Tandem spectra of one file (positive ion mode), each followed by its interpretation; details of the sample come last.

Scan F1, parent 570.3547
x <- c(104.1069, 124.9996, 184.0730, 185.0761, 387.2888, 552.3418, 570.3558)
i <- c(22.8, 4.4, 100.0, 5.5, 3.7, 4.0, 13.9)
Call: lysophosphatidylcholine; LPC 22:5; C30H52NO7P; [M+H]+. Double-bond position and branching are not determined. tR 395 s.

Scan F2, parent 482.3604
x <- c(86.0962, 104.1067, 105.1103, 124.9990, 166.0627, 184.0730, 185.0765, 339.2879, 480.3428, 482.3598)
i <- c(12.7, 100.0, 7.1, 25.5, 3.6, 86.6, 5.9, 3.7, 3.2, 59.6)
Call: Lipid LPC O-16:0 (C24H52NO6P, [M+H]+), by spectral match. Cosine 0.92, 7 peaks. tR 396 s.

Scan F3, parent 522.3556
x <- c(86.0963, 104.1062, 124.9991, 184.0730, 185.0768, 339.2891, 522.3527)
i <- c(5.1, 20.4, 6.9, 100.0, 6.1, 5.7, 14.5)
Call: Level 3: LPC 18:1 | C26H52NO7P | [M+H]+. Double-bond position and branching are not determined. tR 398 s.

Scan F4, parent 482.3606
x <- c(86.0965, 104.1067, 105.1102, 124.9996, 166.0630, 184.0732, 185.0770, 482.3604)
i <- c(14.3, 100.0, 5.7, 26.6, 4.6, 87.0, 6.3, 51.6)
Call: Characteristic ions: 184.0732 phosphocholine head group, 104.1067 choline. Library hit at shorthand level: LPC O-16:0 | C24H52NO6P | [M+H]+. Branching and the place of the chain on the backbone are not determined. (ether lysophosphatidylcholine). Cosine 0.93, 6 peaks. tR 396 s.

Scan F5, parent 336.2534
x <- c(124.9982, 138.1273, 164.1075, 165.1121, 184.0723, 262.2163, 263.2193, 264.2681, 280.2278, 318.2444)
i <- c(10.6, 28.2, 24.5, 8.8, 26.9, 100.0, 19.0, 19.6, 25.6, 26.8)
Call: The ion is C20H34NO3+. (p = 1.00). tR 405 s.

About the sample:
Source: Kyphosus
Acquired on: maXis
Sample metadata: material: gut digesta; gut section: midgut; extract: 50% MeOH/H2O; method: polar C18, ESI positive, DDA, maXis HD
Title: Fishgut Samples from Kona June 2019
